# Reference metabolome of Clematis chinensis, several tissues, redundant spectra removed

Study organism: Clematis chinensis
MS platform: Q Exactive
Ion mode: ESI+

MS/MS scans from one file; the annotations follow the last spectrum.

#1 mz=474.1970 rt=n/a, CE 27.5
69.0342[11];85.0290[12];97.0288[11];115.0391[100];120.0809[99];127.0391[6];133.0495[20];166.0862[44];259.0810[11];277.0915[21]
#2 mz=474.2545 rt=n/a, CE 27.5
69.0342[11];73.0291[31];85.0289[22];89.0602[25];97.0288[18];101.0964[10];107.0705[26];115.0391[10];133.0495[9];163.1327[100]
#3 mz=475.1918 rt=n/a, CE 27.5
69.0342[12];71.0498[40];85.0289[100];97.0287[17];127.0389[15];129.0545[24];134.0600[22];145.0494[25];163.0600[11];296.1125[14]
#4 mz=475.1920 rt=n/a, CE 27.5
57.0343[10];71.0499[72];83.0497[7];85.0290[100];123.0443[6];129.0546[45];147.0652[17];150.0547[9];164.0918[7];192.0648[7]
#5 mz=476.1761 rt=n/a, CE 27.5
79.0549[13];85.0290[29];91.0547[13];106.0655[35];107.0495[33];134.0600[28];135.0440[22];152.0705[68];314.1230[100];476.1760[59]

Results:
1 (474.1970): Tentative composition C21H32NO11+. Estimated probability 0.85.
Peak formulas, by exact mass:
- m/z 277.0915 C11H17O8+
- m/z 259.0810 C11H15O7+
- m/z 166.0862 C9H12NO2+
- m/z 133.0495 C5H9O4+
- m/z 127.0391 C6H7O3+
- m/z 115.0391 C5H7O3+
- m/z 97.0288 C5H5O2+
- m/z 85.0290 C4H5O2+
- m/z 69.0342 C4H5O+
2 (474.2545): Ion C19H40NO12+, likely [M+NH4]+ of C19H36O12; structure open. Estimated probability 0.96.
Peak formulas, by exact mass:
- m/z 163.1327 C8H19O3+
- m/z 133.0495 C5H9O4+
- m/z 115.0391 C5H7O3+
- m/z 107.0705 C4H11O3+
- m/z 101.0964 C6H13O+
- m/z 97.0288 C5H5O2+
- m/z 89.0602 C4H9O2+
- m/z 85.0289 C4H5O2+
- m/z 73.0291 C3H5O2+
- m/z 69.0342 C4H5O+
3 (475.1918): Ion C20H31N2O11+, likely [M+NH4]+ of C20H27NO11; structure open.
Peak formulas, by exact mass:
- m/z 296.1125 C14H18NO6+
- m/z 163.0600 C6H11O5+
- m/z 145.0494 C6H9O4+
- m/z 134.0600 C8H8NO+
- m/z 129.0545 C6H9O3+
- m/z 127.0389 C6H7O3+
- m/z 97.0287 C5H5O2+
- m/z 85.0289 C4H5O2+
- m/z 71.0498 C4H7O+
- m/z 69.0342 C4H5O+
4 (475.1920): Ion C20H31N2O11+, likely [M+NH4]+ of C20H27NO11; structure open. Estimated probability 0.96.
Peak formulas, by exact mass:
- m/z 192.0648 C10H10NO3+
- m/z 164.0918 C6H14NO4+
- m/z 150.0547 C8H8NO2+
- m/z 147.0652 C6H11O4+
- m/z 129.0546 C6H9O3+
- m/z 123.0443 C7H7O2+
- m/z 85.0290 C4H5O2+
- m/z 83.0497 C5H7O+
- m/z 71.0499 C4H7O+
- m/z 57.0343 C3H5O+
5 (476.1761): The ion is C20H30NO12+.
Peak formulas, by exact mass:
- m/z 476.1760 C20H30NO12+ (precursor)
- m/z 314.1230 C14H20NO7+
- m/z 152.0705 C8H10NO2+
- m/z 135.0440 C8H7O2+
- m/z 134.0600 C8H8NO+
- m/z 107.0495 C7H7O+
- m/z 106.0655 C7H8N+
- m/z 91.0547 C7H7+
- m/z 85.0290 C4H5O2+
- m/z 79.0549 C6H7+
